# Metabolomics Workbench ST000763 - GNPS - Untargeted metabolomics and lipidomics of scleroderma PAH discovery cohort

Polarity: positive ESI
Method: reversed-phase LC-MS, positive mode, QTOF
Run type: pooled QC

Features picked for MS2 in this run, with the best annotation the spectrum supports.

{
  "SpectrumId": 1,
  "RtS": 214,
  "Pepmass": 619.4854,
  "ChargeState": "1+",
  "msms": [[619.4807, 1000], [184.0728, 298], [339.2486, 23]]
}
[M+H]+ of SM 28:1;O2, C33H67N2O6P (rule-based lipid annotation).

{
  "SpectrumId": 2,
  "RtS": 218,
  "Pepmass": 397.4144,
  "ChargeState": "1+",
  "msms": [[100.1127, 1000, "C6H14N+"], [397.4143, 515, "C25H53N2O+ precursor"], [337.2402, 458], [298.3117, 149, "C19H40NO+"], [83.0855, 79, "C6H11+"], [197.1259, 55], [155.0333, 51]]
}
Composition C25H53N2O+; not identified further. Confidence 0.94.
Possible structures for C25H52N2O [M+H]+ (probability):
- CCCCCCCCCCCCCCCCCCC(=O)NCCCCCCN (in silico), p=0.14
- not listed, p=0.86

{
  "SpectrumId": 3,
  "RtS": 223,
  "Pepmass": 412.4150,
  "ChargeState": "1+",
  "msms": [[395.3904, 1000, "C26H51O2+"], [100.1128, 248, "C6H14N+"], [412.4164, 163, "C26H54NO2+ precursor"], [356.2308, 74], [109.1005, 41, "C8H13+"]]
}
Composition C26H54NO2+; not identified further. Confidence 0.98.
Possible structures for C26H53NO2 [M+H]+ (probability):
- N-(1-hydroxyhexan-2-yl)icosanamide, CCCCCCCCCCCCCCCCCCCC(=O)NC(CO)CCCC, p=0.11
- 2-aminoethyl tetracosanoate, CCCCCCCCCCCCCCCCCCCCCCCC(=O)OCCN, p=0.04
- CCCCCCCCCCCCCCCCCCCC(=O)NCCCCCCO (in silico), p=0.04
- not listed, p=0.81

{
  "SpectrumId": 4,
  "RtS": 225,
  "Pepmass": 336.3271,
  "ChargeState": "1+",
  "msms": [[336.3259, 1000, "C22H42NO+ precursor"], [319.2998, 413, "C22H39O+"], [301.2874, 108], [95.0857, 47, "C7H11+"], [81.0721, 42], [69.0709, 41, "C5H9+"], [253.1563, 33], [205.1933, 29], [67.0579, 28], [83.0857, 27, "C6H11+"], [245.2274, 26], [212.1987, 26], [165.1297, 26], [135.1190, 25], [175.1493, 24, "C13H19+"], [253.1168, 24], [97.1029, 24], [55.0563, 22], [149.1304, 22], [161.1310, 22], [123.1156, 21], [254.2482, 20, "C16H32NO+"], [318.2061, 20], [210.1865, 20, "C13H24NO+"], [147.1165, 20, "C11H15+"], [240.2359, 19], [109.1013, 19, "C8H13+"], [133.1037, 19]]
}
Composition C22H42NO+; not identified further. Confidence 0.98.

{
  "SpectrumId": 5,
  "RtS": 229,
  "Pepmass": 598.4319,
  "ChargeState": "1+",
  "msms": [[405.3733, 1000, "C27H49O2+"], [598.4333, 440, "C33H60NO8+ precursor"], [545.3818, 130], [581.4097, 87, "C33H57O8+"], [563.4956, 77], [429.3740, 67, "C29H49O2+"], [545.4919, 58], [581.5157, 42]]
}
Ion C33H60NO8+, likely [M+NH4]+ of C33H56O8; structure open. Confidence 0.95.
Possible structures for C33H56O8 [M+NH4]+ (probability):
- CCCCCCCCCCCCCCCCCCCCCc1cc(O)cc(OC2OC(C(=O)O)C(O)C(O)C2O)c1 (in silico), p=0.21
- not listed, p=0.79

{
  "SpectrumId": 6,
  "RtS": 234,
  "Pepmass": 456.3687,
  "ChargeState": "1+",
  "msms": [[439.3430, 1000, "C26H47O5+"], [456.3697, 521, "C26H50NO5+ precursor"], [351.3264, 501, "C23H43O2+"], [333.3144, 373, "C23H41O+"], [315.3043, 164, "C23H39+"], [361.3121, 127, "C24H41O2+"], [379.3228, 91, "C24H43O3+"], [421.3321, 69, "C26H45O4+"], [395.3538, 59, "C25H47O3+"], [335.3295, 51], [317.3210, 49, "C23H41+"], [127.0754, 42, "C7H11O2+"]]
}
Ion C26H50NO5+, likely [M+NH4]+ of C26H46O5; structure open. Likely class: Fatty Acyls. Confidence 0.99.
Possible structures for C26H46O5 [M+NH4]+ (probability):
- CCCCCCCCCCCCCCCCCC=C1CC(CO)(COC(C)=O)OC1=O, p=0.46
- not listed, p=0.54

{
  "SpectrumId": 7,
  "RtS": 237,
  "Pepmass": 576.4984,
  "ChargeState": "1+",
  "msms": [[559.4722, 1000, "C36H63O4+"], [576.4976, 897, "C36H66NO4+ precursor"], [279.2322, 613, "C18H31O2+"], [541.4624, 123, "C36H61O3+"], [447.3494, 51, "C28H47O4+"], [523.4476, 44]]
}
Ion C36H66NO4+, likely [M+NH4]+ of C36H62O4; structure open. Likely class: Fatty Acyls. Confidence 0.98.

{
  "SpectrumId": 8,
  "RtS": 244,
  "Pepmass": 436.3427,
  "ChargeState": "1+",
  "msms": [[436.3422, 1000, "C26H46NO4+ precursor"], [391.2856, 743, "C24H39O4+"], [149.0232, 666, "C8H5O3+"], [167.0337, 84, "C8H7O4+"], [279.1596, 81, "C16H23O4+"], [261.1500, 49], [113.1333, 37, "C8H17+"]]
}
Ion C26H46NO4+, likely [M+NH4]+ of C26H42O4; structure open. Likely class: Benzene and substituted derivatives. Confidence 0.94.

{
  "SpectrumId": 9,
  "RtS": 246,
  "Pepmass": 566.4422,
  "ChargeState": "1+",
  "msms": [[369.3515, 1000, "C27H45+"], [479.3734, 621, "C29H51O5+"], [88.1130, 400], [419.3505, 136], [461.3627, 120, "C29H49O4+"], [391.3239, 59, "C25H43O3+"], [279.1952, 58, "C17H27O3+"], [531.4690, 47], [135.1201, 46]]
}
Composition C33H60NO6+; not identified further. Likely class: Steroids and steroid derivatives. Confidence 0.91.

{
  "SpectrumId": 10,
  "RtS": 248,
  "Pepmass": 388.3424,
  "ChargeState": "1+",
  "msms": [[371.3149, 1000, "C22H43O4+"], [129.0549, 484, "C6H9O3+"], [259.1898, 190, "C14H27O4+"], [241.1816, 182], [111.0447, 182, "C6H7O2+"], [147.0654, 142, "C6H11O4+"], [101.0602, 102, "C5H9O2+"], [371.2333, 57]]
}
Composition C22H46NO4+; not identified further. Likely class: Fatty Acyls. Confidence 1.00.

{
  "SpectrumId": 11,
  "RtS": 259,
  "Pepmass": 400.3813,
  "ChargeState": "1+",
  "msms": [[400.3790, 1000, "C24H50NO3+ precursor"], [88.1129, 166, "C5H14N+"], [325.3101, 107, "C21H41O2+"], [116.1076, 82, "C6H14NO+"], [88.0769, 62, "C4H10NO+"], [313.3329, 36], [98.0975, 32, "C6H12N+"], [300.1722, 25], [383.2742, 23], [100.1128, 19, "C6H14N+"], [271.1507, 18], [134.1175, 11, "C6H16NO2+"], [74.0969, 10, "C4H12N+"], [311.2976, 9], [299.1564, 9], [58.0680, 9], [199.0716, 8], [355.2278, 8], [200.0758, 7], [382.3676, 7, "C24H48NO2+"], [83.0866, 7, "C6H11+"], [59.0639, 7]]
}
Ion C24H50NO3+, likely [M+H]+ of C24H49NO3; structure open. Likely class: Fatty Acyls. Confidence 0.95.
Possible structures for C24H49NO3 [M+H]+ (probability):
- N,N-bis(3-hydroxypropyl)octadecanamide, CCCCCCCCCCCCCCCCCC(=O)N(CCCO)CCCO, p=0.10
- N,N-bis(2-hydroxypropyl)octadecanamide, CCCCCCCCCCCCCCCCCC(=O)N(CC(C)O)CC(C)O, p=0.04
- not listed, p=0.86

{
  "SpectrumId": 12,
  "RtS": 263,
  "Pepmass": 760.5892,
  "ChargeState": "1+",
  "msms": [[760.5805, 1000, "C42H83NO8P+ precursor"], [184.0731, 155, "C5H15NO4P+"], [219.1739, 136, "C15H23O+"], [220.1779, 68], [743.4821, 32], [177.1260, 21], [185.0772, 10], [687.4172, 9], [178.1319, 7]]
}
Fragments are those of a phosphatidylcholine. Mass fits PC 34:1, C42H82NO8P, as [M+H]+. Only the total of carbons and double bonds is known.

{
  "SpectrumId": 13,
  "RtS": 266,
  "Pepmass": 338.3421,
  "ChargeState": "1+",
  "msms": [[338.3431, 1000, "C22H44NO+ precursor"], [321.3163, 283, "C22H41O+"], [303.3056, 167, "C22H39+"], [135.1175, 47, "C10H15+"], [97.1022, 45, "C7H13+"], [69.0721, 44], [83.0875, 43], [121.1018, 39, "C9H13+"], [149.1332, 36, "C11H17+"], [57.0729, 28], [95.0860, 27, "C7H11+"], [163.1482, 26, "C12H19+"], [55.0574, 24], [81.0716, 24], [111.1171, 20, "C8H15+"], [212.2014, 20, "C13H26NO+"], [123.1171, 19, "C9H15+"], [71.0884, 19], [240.2341, 18, "C15H30NO+"], [114.0924, 18, "C6H12NO+"], [139.1113, 18, "C9H15O+"], [254.2483, 17, "C16H32NO+"], [177.1638, 17, "C13H21+"], [128.1077, 17, "C7H14NO+"], [125.0959, 17, "C8H13O+"], [226.2177, 17, "C14H28NO+"], [282.2812, 17, "C18H36NO+"], [268.2641, 16, "C17H34NO+"]]
}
Composition C22H44NO+; not identified further. Likely class: Fatty Acyls. Confidence 1.00.

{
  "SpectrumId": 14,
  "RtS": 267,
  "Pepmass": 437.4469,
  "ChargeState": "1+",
  "msms": [[100.1132, 1000, "C6H14N+"], [437.4482, 648, "C28H57N2O+ precursor"], [83.0868, 76]]
}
Ion C28H57N2O+, likely [M+H]+ of C28H56N2O; structure open. Confidence 0.96.

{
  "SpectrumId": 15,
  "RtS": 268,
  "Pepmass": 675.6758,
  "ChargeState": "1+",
  "msms": [[338.3427, 1000, "C22H44NO+"], [675.6777, 348, "C44H87N2O2+ precursor"], [184.0741, 165], [321.3164, 100, "C22H41O+"], [303.3055, 54, "C22H39+"], [185.0767, 50]]
}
Composition C44H87N2O2+; not identified further. Confidence 0.98.

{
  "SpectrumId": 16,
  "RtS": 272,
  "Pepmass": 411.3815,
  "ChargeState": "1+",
  "msms": [[411.3826, 1000, "C26H51O3+ precursor"], [109.1016, 569, "C8H13+"], [393.3722, 190, "C26H49O2+"], [127.1131, 126, "C8H15O+"], [267.2690, 58, "C18H35O+"], [67.0574, 52]]
}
Composition C26H51O3+; not identified further. Likely class: Fatty Acyls. Confidence 1.00.

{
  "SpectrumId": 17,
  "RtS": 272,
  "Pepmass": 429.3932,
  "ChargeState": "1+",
  "msms": [[411.3834, 1000, "C26H51O3+"], [109.1014, 575, "C8H13+"], [393.3735, 497, "C26H49O2+"], [429.3928, 251, "C26H53O4+ precursor"], [127.1113, 120, "C8H15O+"], [67.0572, 61], [267.2689, 55, "C18H35O+"]]
}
Ion C26H53O4+, likely [M+H]+ of C26H52O4; structure open. Likely class: Fatty Acyls. Confidence 1.00.

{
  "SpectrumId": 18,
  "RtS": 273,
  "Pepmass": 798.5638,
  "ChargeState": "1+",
  "msms": [[798.5613, 1000, "C44H81NO9P+ precursor"], [780.5527, 327, "C44H79NO8P+"], [184.0728, 119, "C9H12O4+•"], [391.2821, 75], [738.3986, 18], [149.0235, 17, "C8H5O3+"]]
}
Ion C44H81NO9P+, likely [M+H]+ of C44H80NO9P; structure open. Likely class: Glycerophospholipids. Confidence 0.90.

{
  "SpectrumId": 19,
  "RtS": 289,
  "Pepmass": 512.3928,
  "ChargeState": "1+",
  "msms": [[512.3991, 1000, "C29H54NO6+ precursor"], [435.3484, 491, "C27H47O4+"], [407.3525, 349, "C26H47O3+"], [495.3760, 245], [375.3259, 188, "C25H43O2+"], [327.2002, 174], [449.3613, 152, "C28H49O4+"], [391.3571, 126, "C26H47O2+"], [417.3363, 99, "C27H45O3+"], [421.3694, 94, "C27H49O3+"], [419.3500, 92], [125.0596, 74, "C7H9O2+"], [379.3574, 73, "C25H47O2+"], [389.3400, 72], [373.3512, 66], [399.3279, 52, "C27H43O2+"], [335.3348, 50], [477.3545, 42], [179.1097, 37], [141.0518, 34], [456.2648, 27], [409.3396, 27], [371.3300, 26, "C26H43O+"], [403.3647, 26], [361.2661, 24], [351.2417, 23], [361.3370, 23], [477.4552, 23]]
}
Ion C29H54NO6+, likely [M+NH4]+ of C29H50O6; structure open. Confidence 0.93.

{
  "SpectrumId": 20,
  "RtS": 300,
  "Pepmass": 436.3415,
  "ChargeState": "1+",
  "msms": [[436.3431, 1000, "C26H46NO4+ precursor"], [391.2870, 636, "C24H39O4+"], [149.0233, 469, "C8H5O3+"], [419.3203, 113], [167.0337, 90, "C8H7O4+"], [279.1583, 70, "C16H23O4+"], [113.1287, 42], [261.1547, 40]]
}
Ion C26H46NO4+, likely [M+NH4]+ of C26H42O4; structure open. Likely class: Benzene and substituted derivatives. Confidence 0.93.

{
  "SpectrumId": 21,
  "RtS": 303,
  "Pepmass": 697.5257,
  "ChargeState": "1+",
  "msms": [[697.5250, 1000, "C37H75N2NaO6P+ precursor"], [638.4523, 408, "C34H66NNaO6P+"], [514.4599, 226, "C32H61NNaO2+"]]
}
[M+Na]+ of SM 32:1;O2, C37H75N2O6P. Confidence 0.96.

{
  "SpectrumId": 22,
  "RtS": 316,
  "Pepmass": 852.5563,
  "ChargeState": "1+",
  "msms": [[852.5478, 1000], [575.5043, 469, "C37H67O4+"], [834.6021, 149], [184.0733, 104, "C5H15NO4P+"], [835.5284, 86]]
}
Level 4: C43H83NO13P+.
